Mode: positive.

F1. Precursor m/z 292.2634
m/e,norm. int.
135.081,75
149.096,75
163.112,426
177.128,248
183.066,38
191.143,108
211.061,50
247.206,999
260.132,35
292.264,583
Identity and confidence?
Ion formula C19H34NO+; adduct and structure open. Likely class: Benzene and substituted derivatives. Confidence 1.00. It comes off at 267 s.
Annotated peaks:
- 135.081: C9H11O+
- 149.096: C10H13O+
- 163.112: C11H15O+
- 177.128: C12H17O+
- 191.143: C13H19O+
- 247.206: C17H27O+ (loss of C2H7N)
- 292.264: precursor

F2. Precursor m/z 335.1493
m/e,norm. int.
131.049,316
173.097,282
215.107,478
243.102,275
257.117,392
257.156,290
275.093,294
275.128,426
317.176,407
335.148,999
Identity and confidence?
Ion formula C18H23O6+; adduct and structure open. Confidence 0.99. It comes off at 267 s.
Annotated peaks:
- 131.049: C9H7O+
- 173.097: C12H13O+
- 215.107: C14H15O2+
- 243.102: C15H15O3+ (loss of C3H8O3)
- 257.156: C17H21O2+ (loss of CH2O4)
- 275.093: C15H15O5+ (loss of C3H8O)
- 275.128: C16H19O4+ (loss of C2H4O2)
- 335.148: precursor

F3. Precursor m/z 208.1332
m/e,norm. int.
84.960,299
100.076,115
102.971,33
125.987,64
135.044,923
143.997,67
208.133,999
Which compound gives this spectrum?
Ion formula C12H18NO2+; adduct and structure open. Likely class: Benzene and substituted derivatives. Confidence 1.00. It comes off at 270 s.
Annotated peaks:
- 100.076: C5H10NO+
- 135.044: C8H7O2+ (loss of C4H11N)
- 208.133: precursor

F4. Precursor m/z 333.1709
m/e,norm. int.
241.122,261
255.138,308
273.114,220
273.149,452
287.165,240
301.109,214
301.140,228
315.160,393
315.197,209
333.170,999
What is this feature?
Ion formula C19H25O5+; adduct and structure open. Confidence 1.00. It comes off at 270 s.
Annotated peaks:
- 241.122: C16H17O2+ (loss of C3H8O3)
- 255.138: C17H19O2+ (loss of C2H6O3)
- 273.114: C16H17O4+ (loss of C3H8O)
- 273.149: C17H21O3+ (loss of C2H4O2)
- 287.165: C18H23O3+ (loss of CH2O2)
- 315.160: C19H23O4+ (loss of H2O)
- 333.170: precursor

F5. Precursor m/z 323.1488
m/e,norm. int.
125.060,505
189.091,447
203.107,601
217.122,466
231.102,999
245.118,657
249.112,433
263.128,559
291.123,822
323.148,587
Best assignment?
Ion C17H23O6+, likely [M+H]+ of C17H22O6; structure open. Confidence 0.85. It comes off at 271 s.
Annotated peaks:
- 125.060: C7H9O2+
- 189.091: C12H13O2+
- 203.107: C13H15O2+
- 217.122: C14H17O2+
- 231.102: C14H15O3+ (loss of C3H8O3)
- 245.118: C15H17O3+ (loss of C2H6O3)
- 249.112: C14H17O4+ (loss of C3H6O2)
- 263.128: C15H19O4+ (loss of C2H4O2)
- 291.123: C16H19O5+ (loss of CH4O)
- 323.148: precursor

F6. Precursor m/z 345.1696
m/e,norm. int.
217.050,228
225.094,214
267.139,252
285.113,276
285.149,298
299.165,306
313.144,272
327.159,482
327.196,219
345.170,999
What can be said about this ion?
Ion formula C20H25O5+; adduct and structure open. Confidence 0.99. It comes off at 273 s.
Annotated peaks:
- 217.050: C12H9O4+
- 267.139: C18H19O2+ (loss of C2H6O3)
- 285.113: C17H17O4+ (loss of C3H8O)
- 285.149: C18H21O3+ (loss of C2H4O2)
- 299.165: C19H23O3+ (loss of CH2O2)
- 313.144: C19H21O4+ (loss of CH4O)
- 327.159: C20H23O4+ (loss of H2O)
- 345.170: precursor

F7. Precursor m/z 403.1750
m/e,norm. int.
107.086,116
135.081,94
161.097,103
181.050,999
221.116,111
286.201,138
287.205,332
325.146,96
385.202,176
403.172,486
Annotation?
Ion formula C22H27O7+; adduct and structure open. Confidence 0.97. It comes off at 274 s.
Annotated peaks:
- 107.086: C8H11+
- 135.081: C9H11O+
- 161.097: C11H13O+
- 181.050: C9H9O4+
- 403.172: precursor

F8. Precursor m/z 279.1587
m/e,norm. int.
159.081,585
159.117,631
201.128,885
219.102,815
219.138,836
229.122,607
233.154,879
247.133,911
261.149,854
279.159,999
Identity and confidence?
Ion formula C16H23O4+; adduct and structure open. Confidence 1.00. It comes off at 275 s.
Annotated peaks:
- 159.081: C11H11O+
- 159.117: C12H15+
- 201.128: C14H17O+ (loss of C2H6O3)
- 219.102: C13H15O3+ (loss of C3H8O)
- 219.138: C14H19O2+ (loss of C2H4O2)
- 229.122: C15H17O2+ (loss of CH6O2)
- 233.154: C15H21O2+ (loss of CH2O2)
- 247.133: C15H19O3+ (loss of CH4O)
- 261.149: C16H21O3+ (loss of H2O)
- 279.159: precursor

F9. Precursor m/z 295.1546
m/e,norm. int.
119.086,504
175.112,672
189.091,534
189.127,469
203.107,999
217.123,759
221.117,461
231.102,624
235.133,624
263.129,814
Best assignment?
Ion formula C16H23O5+; adduct and structure open. Confidence 1.00. It comes off at 282 s.
Annotated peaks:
- 119.086: C9H11+
- 175.112: C12H15O+
- 189.091: C12H13O2+
- 189.127: C13H17O+
- 203.107: C13H15O2+ (loss of C3H8O3)
- 217.123: C14H17O2+ (loss of C2H6O3)
- 221.117: C13H17O3+ (loss of C3H6O2)
- 231.102: C14H15O3+ (loss of C2H8O2)
- 235.133: C14H19O3+ (loss of C2H4O2)
- 263.129: C15H19O4+ (loss of CH4O)

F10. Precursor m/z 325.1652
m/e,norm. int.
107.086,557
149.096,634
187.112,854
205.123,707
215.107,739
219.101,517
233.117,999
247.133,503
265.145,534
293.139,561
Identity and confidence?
Ion C17H25O6+, likely [M+H]+ of C17H24O6; structure open. Confidence 0.89. It comes off at 282 s.
Annotated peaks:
- 107.086: C8H11+
- 149.096: C10H13O+
- 187.112: C13H15O+
- 205.123: C13H17O2+
- 215.107: C14H15O2+
- 219.101: C13H15O3+
- 233.117: C14H17O3+ (loss of C3H8O3)
- 247.133: C15H19O3+ (loss of C2H6O3)
- 265.145: C15H21O4+ (loss of C2H4O2)
- 293.139: C16H21O5+ (loss of CH4O)

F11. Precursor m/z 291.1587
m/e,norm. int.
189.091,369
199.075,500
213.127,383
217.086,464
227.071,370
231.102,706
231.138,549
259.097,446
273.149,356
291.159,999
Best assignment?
Ion formula C17H23O4+; adduct and structure open. Confidence 1.00. It comes off at 286 s.
Annotated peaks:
- 189.091: C12H13O2+
- 217.086: C13H13O3+ (loss of C4H10O)
- 231.102: C14H15O3+ (loss of C3H8O)
- 273.149: C17H21O3+ (loss of H2O)
- 291.159: precursor

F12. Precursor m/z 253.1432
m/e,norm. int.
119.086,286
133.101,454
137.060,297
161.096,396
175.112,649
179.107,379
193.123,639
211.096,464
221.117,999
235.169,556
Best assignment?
Ion formula C14H21O4+; adduct and structure open. Confidence 1.00. It comes off at 287 s.
Annotated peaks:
- 119.086: C9H11+
- 133.101: C10H13+
- 137.060: C8H9O2+
- 161.096: C11H13O+ (loss of C3H8O3)
- 175.112: C12H15O+ (loss of C2H6O3)
- 179.107: C11H15O2+ (loss of C3H6O2)
- 193.123: C12H17O2+ (loss of C2H4O2)
- 211.096: C11H15O4+ (loss of C3H6)
- 221.117: C13H17O3+ (loss of CH4O)

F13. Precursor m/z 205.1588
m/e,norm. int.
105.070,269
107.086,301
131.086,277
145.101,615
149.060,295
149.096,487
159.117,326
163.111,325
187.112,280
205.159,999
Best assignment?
Ion formula C14H21O+; adduct and structure open. Confidence 1.00. It comes off at 288 s.
Annotated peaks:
- 105.070: C8H9+
- 107.086: C8H11+ (loss of C6H10O)
- 131.086: C10H11+ (loss of C4H10O)
- 145.101: C11H13+ (loss of C3H8O)
- 149.096: C10H13O+ (loss of C4H8)
- 159.117: C12H15+ (loss of C2H6O)
- 163.111: C11H15O+ (loss of C3H6)
- 205.159: precursor

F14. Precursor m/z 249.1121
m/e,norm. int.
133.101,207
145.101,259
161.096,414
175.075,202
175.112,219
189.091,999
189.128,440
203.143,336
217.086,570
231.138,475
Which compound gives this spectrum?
Ion formula C14H17O4+; adduct and structure open. Confidence 0.99. It comes off at 289 s.
Annotated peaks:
- 133.101: C10H13+
- 145.101: C11H13+
- 161.096: C11H13O+ (loss of C3H4O3)
- 175.075: C11H11O2+ (loss of C3H6O2)
- 175.112: C12H15O+ (loss of C2H2O3)
- 189.091: C12H13O2+ (loss of C2H4O2)
- 217.086: C13H13O3+ (loss of CH4O)

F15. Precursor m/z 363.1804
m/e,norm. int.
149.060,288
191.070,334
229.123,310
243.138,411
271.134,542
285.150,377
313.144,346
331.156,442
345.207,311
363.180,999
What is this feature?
Ion formula C20H27O6+; adduct and structure open. Confidence 1.00. It comes off at 290 s.
Annotated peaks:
- 149.060: C9H9O2+
- 191.070: C11H11O3+
- 229.123: C15H17O2+
- 243.138: C16H19O2+
- 271.134: C17H19O3+ (loss of C3H8O3)
- 285.150: C18H21O3+ (loss of C2H6O3)
- 313.144: C19H21O4+ (loss of CH6O2)
- 331.156: C19H23O5+ (loss of CH4O)
- 363.180: precursor

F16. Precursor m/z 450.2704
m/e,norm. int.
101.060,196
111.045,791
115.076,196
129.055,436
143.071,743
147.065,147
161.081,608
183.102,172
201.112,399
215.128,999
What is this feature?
Ion C21H40NO9+, likely [M+NH4]+ of C21H36O9; structure open. Confidence 0.98. It comes off at 291 s.
Annotated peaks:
- 101.060: C5H9O2+
- 111.045: C6H7O2+
- 115.076: C6H11O2+
- 129.055: C6H9O3+
- 143.071: C7H11O3+
- 147.065: C6H11O4+
- 161.081: C7H13O4+
- 183.102: C10H15O3+
- 201.112: C10H17O4+
- 215.128: C11H19O4+

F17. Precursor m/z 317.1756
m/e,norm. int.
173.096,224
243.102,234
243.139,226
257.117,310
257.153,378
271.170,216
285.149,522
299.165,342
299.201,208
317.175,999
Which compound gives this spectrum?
Ion formula C19H25O4+; adduct and structure open. Confidence 1.00. It comes off at 292 s.
Annotated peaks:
- 173.096: C12H13O+
- 243.102: C15H15O3+ (loss of C4H10O)
- 243.139: C16H19O2+ (loss of C3H6O2)
- 257.153: C17H21O2+ (loss of C2H4O2)
- 271.170: C18H23O2+ (loss of CH2O2)
- 285.149: C18H21O3+ (loss of CH4O)
- 299.165: C19H23O3+ (loss of H2O)
- 317.175: precursor

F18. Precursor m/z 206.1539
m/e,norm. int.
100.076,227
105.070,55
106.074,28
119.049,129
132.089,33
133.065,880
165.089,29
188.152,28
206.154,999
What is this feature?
Ion C13H20NO+, likely [M+H]+ of C13H19NO; structure open. Likely class: Benzene and substituted derivatives. Confidence 0.98. It comes off at 292 s.
Annotated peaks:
- 100.076: C5H10NO+
- 105.070: C8H9+
- 119.049: C8H7O+ (loss of C5H13N)
- 133.065: C9H9O+ (loss of C4H11N)
- 206.154: precursor

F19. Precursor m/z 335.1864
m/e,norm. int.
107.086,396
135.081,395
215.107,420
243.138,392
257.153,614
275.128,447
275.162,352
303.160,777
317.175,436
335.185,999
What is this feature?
Ion formula C19H27O5+; adduct and structure open. Confidence 1.00. It comes off at 293 s.
Annotated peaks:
- 107.086: C8H11+
- 135.081: C9H11O+
- 215.107: C14H15O2+
- 243.138: C16H19O2+ (loss of C3H8O3)
- 275.128: C16H19O4+ (loss of C3H8O)
- 303.160: C18H23O4+ (loss of CH4O)
- 317.175: C19H25O4+ (loss of H2O)
- 335.185: precursor

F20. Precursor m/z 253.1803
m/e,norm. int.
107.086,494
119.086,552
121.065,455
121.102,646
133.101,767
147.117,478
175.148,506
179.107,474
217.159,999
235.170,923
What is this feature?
Ion formula C15H25O3+; adduct and structure open. Confidence 1.00. It comes off at 295 s.
Annotated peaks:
- 107.086: C8H11+
- 119.086: C9H11+
- 121.065: C8H9O+
- 121.102: C9H13+
- 133.101: C10H13+
- 147.117: C11H15+
- 175.148: C13H19+ (loss of C2H6O3)
- 179.107: C11H15O2+ (loss of C4H10O)
- 217.159: C15H21O+ (loss of 2 H2O)
- 235.170: C15H23O2+ (loss of H2O)

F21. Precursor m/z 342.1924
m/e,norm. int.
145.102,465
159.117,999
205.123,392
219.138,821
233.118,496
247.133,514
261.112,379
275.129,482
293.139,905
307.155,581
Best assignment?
Ion C17H28NO6+, likely [M+NH4]+ of C17H24O6; structure open. Confidence 0.92. It comes off at 296 s.
Annotated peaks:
- 145.102: C11H13+
- 159.117: C12H15+
- 205.123: C13H17O2+
- 219.138: C14H19O2+
- 233.118: C14H17O3+
- 247.133: C15H19O3+ (loss of C2H9NO3)
- 261.112: C15H17O4+ (loss of C2H11NO2)
- 275.129: C16H19O4+ (loss of CH9NO2)
- 293.139: C16H21O5+ (loss of CH7NO)
- 307.155: C17H23O5+ (loss of H2O + NH3)

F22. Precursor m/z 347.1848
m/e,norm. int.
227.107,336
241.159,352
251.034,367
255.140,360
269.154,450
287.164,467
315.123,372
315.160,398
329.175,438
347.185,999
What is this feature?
Ion formula C20H27O5+; adduct and structure open. Confidence 1.00. It comes off at 298 s.
Annotated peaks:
- 227.107: C15H15O2+
- 241.159: C17H21O+
- 255.140: C17H19O2+ (loss of C3H8O3)
- 269.154: C18H21O2+ (loss of C2H6O3)
- 287.164: C18H23O3+ (loss of C2H4O2)
- 315.160: C19H23O4+ (loss of CH4O)
- 329.175: C20H25O4+ (loss of H2O)
- 347.185: precursor

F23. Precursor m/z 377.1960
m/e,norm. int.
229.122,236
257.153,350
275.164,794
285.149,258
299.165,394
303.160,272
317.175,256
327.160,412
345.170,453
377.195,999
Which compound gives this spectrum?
Ion formula C21H29O6+; adduct and structure open. Confidence 0.99. It comes off at 299 s.
Annotated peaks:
- 229.122: C15H17O2+
- 275.164: C17H23O3+
- 285.149: C18H21O3+ (loss of C3H8O3)
- 299.165: C19H23O3+ (loss of C2H6O3)
- 303.160: C18H23O4+ (loss of C3H6O2)
- 317.175: C19H25O4+ (loss of C2H4O2)
- 327.160: C20H23O4+ (loss of CH6O2)
- 345.170: C20H25O5+ (loss of CH4O)
- 377.195: precursor

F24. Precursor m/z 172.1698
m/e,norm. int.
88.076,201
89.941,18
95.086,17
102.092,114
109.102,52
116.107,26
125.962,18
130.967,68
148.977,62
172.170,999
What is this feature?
Ion C10H22NO+, likely [M+H]+ of C10H21NO; structure open. Confidence 0.99. It comes off at 299 s.
Annotated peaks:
- 88.076: C4H10NO+ (loss of C6H12)
- 95.086: C7H11+ (loss of C3H11NO)
- 102.092: C5H12NO+ (loss of C5H10)
- 109.102: C8H13+ (loss of C2H9NO)
- 116.107: C6H14NO+ (loss of C4H8)
- 172.170: precursor
Possible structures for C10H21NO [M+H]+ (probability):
- Decanamide, CCCCCCCCCC(N)=O, p=0.12
- N,N-Dimethyloctanamide, CCCCCCCC(=O)N(C)C, p=0.07
- none of these, p=0.81

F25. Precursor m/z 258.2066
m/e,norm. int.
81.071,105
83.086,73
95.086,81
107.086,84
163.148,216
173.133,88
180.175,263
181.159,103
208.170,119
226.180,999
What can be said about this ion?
Ion C14H28NO3+, likely [M+H]+ of C14H27NO3; structure open. Likely class: Fatty Acyls. Confidence 0.99. It comes off at 300 s.
Annotated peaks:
- 81.071: C6H9+
- 83.086: C6H11+
- 95.086: C7H11+
- 107.086: C8H11+
- 163.148: C12H19+ (loss of C2H9NO3)
- 173.133: C13H17+ (loss of CH11NO3)
- 180.175: C12H22N+ (loss of C2H6O3)
- 181.159: C12H21O+ (loss of C2H7NO2)
- 208.170: C13H22NO+ (loss of CH6O2)
- 226.180: C13H24NO2+ (loss of CH4O)
Possible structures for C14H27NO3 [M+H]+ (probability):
- COC(=O)CCCCCCCCCCCC(N)=O (in silico), p=0.09
- 14-amino-14-oxotetradecanoic acid, NC(=O)CCCCCCCCCCCCC(=O)O (in silico), p=0.03
- none of these, p=0.88

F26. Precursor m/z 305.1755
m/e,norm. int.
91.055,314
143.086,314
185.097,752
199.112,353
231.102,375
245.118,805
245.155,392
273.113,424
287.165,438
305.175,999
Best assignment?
Ion formula C18H25O4+; adduct and structure open. Confidence 0.99. It comes off at 301 s.
Annotated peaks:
- 91.055: C7H7+
- 143.086: C11H11+
- 185.097: C13H13O+
- 199.112: C14H15O+
- 231.102: C14H15O3+ (loss of C4H10O)
- 245.118: C15H17O3+ (loss of C3H8O)
- 245.155: C16H21O2+ (loss of C2H4O2)
- 287.165: C18H23O3+ (loss of H2O)
- 305.175: precursor

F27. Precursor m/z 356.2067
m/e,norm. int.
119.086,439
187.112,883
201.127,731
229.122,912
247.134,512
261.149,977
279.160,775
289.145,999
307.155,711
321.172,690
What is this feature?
Ion formula C18H30NO6+; adduct and structure open. Confidence 1.00. It comes off at 301 s.
Annotated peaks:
- 119.086: C9H11+
- 187.112: C13H15O+
- 229.122: C15H17O2+
- 247.134: C15H19O3+
- 261.149: C16H21O3+ (loss of C2H9NO3)
- 279.160: C16H23O4+ (loss of C2H7NO2)
- 289.145: C17H21O4+ (loss of CH9NO2)
- 307.155: C17H23O5+ (loss of CH7NO)
- 321.172: C18H25O5+ (loss of H2O + NH3)

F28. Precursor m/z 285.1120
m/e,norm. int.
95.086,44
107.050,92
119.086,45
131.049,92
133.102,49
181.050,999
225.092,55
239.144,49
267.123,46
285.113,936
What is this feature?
Ion formula C17H17O4+; adduct and structure open. Confidence 1.00. It comes off at 302 s.
Annotated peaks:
- 95.086: C7H11+
- 107.050: C7H7O+
- 119.086: C9H11+
- 131.049: C9H7O+
- 133.102: C10H13+
- 181.050: C9H9O4+
- 225.092: C15H13O2+ (loss of C2H4O2)
- 285.113: precursor

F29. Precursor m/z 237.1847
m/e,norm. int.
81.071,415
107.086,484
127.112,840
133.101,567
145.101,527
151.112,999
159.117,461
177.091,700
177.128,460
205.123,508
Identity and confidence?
Ion C15H25O2+, likely [M+H]+ of C15H24O2; structure open. Confidence 0.91. It comes off at 303 s.
Annotated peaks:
- 81.071: C6H9+
- 107.086: C8H11+
- 127.112: C8H15O+
- 133.101: C10H13+
- 151.112: C10H15O+ (loss of C5H10O)
- 159.117: C12H15+ (loss of C3H10O2)
- 177.128: C12H17O+ (loss of C3H8O)

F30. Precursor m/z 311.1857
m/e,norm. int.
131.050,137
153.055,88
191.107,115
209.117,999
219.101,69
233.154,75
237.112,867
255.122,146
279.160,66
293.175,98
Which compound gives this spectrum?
Tentative composition C17H27O5+. Confidence 0.83. It comes off at 304 s.
Annotated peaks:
- 131.050: C9H7O+
- 153.055: C8H9O3+
- 191.107: C12H15O2+
- 209.117: C12H17O3+
- 233.154: C15H21O2+ (loss of C2H6O3)
- 237.112: C13H17O4+ (loss of C4H10O)
- 255.122: C13H19O5+ (loss of C4H8)
- 279.160: C16H23O4+ (loss of CH4O)
- 293.175: C17H25O4+ (loss of H2O)

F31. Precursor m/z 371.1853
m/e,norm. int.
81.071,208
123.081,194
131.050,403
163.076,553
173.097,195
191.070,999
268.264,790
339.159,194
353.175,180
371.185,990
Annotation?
Ion formula C22H27O5+; adduct and structure open. Confidence 1.00. It comes off at 305 s.
Annotated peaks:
- 81.071: C6H9+
- 123.081: C8H11O+
- 131.050: C9H7O+
- 163.076: C10H11O2+
- 173.097: C12H13O+
- 191.070: C11H11O3+
- 353.175: C22H25O4+ (loss of H2O)
- 371.185: precursor
Possible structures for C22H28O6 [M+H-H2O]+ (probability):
- Quassin, COC1=CC(C)C2CC3OC(=O)CC4C(C)=C(OC)C(=O)C(C2(C)C1=O)C34C, p=0.25
- none of these, p=0.75

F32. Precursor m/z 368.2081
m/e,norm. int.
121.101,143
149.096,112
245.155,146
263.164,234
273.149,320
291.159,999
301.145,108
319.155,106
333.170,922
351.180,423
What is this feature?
Ion C19H30NO6+, likely [M+NH4]+ of C19H26O6; structure open. Confidence 0.99. It comes off at 305 s.
Annotated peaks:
- 121.101: C9H13+
- 149.096: C10H13O+
- 245.155: C16H21O2+
- 263.164: C16H23O3+
- 273.149: C17H21O3+ (loss of C2H9NO3)
- 291.159: C17H23O4+ (loss of C2H7NO2)
- 301.145: C18H21O4+ (loss of CH9NO2)
- 319.155: C18H23O5+ (loss of CH7NO)
- 333.170: C19H25O5+ (loss of H2O + NH3)
- 351.180: C19H27O6+ (loss of NH3)

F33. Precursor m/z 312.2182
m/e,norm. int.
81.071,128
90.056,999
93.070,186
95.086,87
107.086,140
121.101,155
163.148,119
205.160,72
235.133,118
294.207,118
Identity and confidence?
Ion formula C17H30NO4+; adduct and structure open. Likely class: Carboxylic acids and derivatives. Confidence 1.00. It comes off at 311 s.
Annotated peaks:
- 81.071: C6H9+
- 90.056: C3H8NO2+
- 93.070: C7H9+
- 95.086: C7H11+
- 107.086: C8H11+
- 121.101: C9H13+
- 163.148: C12H19+
- 205.160: C14H21O+
- 235.133: C14H19O3+ (loss of C3H11NO)
- 294.207: C17H28NO3+ (loss of H2O)

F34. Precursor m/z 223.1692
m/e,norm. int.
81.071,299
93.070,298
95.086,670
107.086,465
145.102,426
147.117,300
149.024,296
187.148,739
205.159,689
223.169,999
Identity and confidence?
Ion C14H23O2+, likely [M+H]+ of C14H22O2; structure open. Confidence 0.75. It comes off at 313 s.
Annotated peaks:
- 81.071: C6H9+
- 93.070: C7H9+
- 95.086: C7H11+
- 107.086: C8H11+
- 145.102: C11H13+ (loss of C3H10O2)
- 147.117: C11H15+ (loss of C3H8O2)
- 187.148: C14H19+ (loss of 2 H2O)
- 205.159: C14H21O+ (loss of H2O)
- 223.169: precursor

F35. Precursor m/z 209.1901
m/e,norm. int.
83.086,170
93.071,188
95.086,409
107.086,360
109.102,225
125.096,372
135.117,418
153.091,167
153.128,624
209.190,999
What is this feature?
Ion formula C14H25O+; adduct and structure open. Confidence 1.00. It comes off at 313 s.
Annotated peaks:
- 83.086: C6H11+
- 93.071: C7H9+
- 95.086: C7H11+
- 107.086: C8H11+
- 109.102: C8H13+
- 125.096: C8H13O+ (loss of C6H12)
- 135.117: C10H15+ (loss of C4H10O)
- 153.128: C10H17O+ (loss of C4H8)
- 209.190: precursor

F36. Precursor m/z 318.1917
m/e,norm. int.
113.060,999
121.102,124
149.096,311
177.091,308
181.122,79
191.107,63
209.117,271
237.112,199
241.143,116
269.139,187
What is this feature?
Ion C15H28NO6+, likely [M+NH4]+ of C15H24O6; structure open. Confidence 0.92. It comes off at 314 s.
Annotated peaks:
- 113.060: C6H9O2+
- 121.102: C9H13+
- 149.096: C10H13O+
- 181.122: C11H17O2+
- 191.107: C12H15O2+
- 209.117: C12H17O3+
- 237.112: C13H17O4+ (loss of C2H11NO2)
- 241.143: C13H21O4+ (loss of C2H7NO2)
- 269.139: C14H21O5+ (loss of CH7NO)
Possible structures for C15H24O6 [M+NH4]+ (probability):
- 2-[2-(2-prop-2-enoyloxypropoxy)propoxy]propyl prop-2-enoate, C=CC(=O)OCC(C)OCC(C)OCC(C)OC(=O)C=C, p=0.07
- C=C(C)C(=O)OCCOCCCOCCOC(=O)C(=C)C, p=0.04
- none of these, p=0.89

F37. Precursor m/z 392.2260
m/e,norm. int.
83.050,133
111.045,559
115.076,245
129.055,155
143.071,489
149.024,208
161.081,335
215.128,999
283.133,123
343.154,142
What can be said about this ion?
Ion C18H34NO8+, likely [M+NH4]+ of C18H30O8; structure open. Confidence 0.97. It comes off at 314 s.
Annotated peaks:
- 83.050: C5H7O+
- 111.045: C6H7O2+
- 115.076: C6H11O2+
- 129.055: C6H9O3+
- 143.071: C7H11O3+
- 149.024: C8H5O3+
- 161.081: C7H13O4+
- 215.128: C11H19O4+

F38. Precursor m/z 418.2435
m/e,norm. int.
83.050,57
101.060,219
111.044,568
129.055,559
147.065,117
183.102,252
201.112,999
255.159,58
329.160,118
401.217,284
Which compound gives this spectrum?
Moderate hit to (AA-BD)2 cylic, O=C1CCCCC(=O)OCCCCOC(=O)CCCCC(=O)OCCCCO1; C20H32O8 as [M+NH4]+. The formula is firmer than the structure. It comes off at 315 s.
Annotated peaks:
- 83.050: C5H7O+
- 101.060: C5H9O2+
- 111.044: C6H7O2+
- 129.055: C6H9O3+
- 147.065: C6H11O4+
- 183.102: C10H15O3+
- 201.112: C10H17O4+
- 255.159: C14H23O4+
- 401.217: C20H33O8+ (loss of NH3)

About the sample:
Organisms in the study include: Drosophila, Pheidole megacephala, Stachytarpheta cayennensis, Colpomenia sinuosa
Mass spectrometer: Q Exactive
Material: seawater dissolved organic matter
Latitude and longitude as deposited: 21.62 N, 158.01 W
Extract: methanol (100%)
Method: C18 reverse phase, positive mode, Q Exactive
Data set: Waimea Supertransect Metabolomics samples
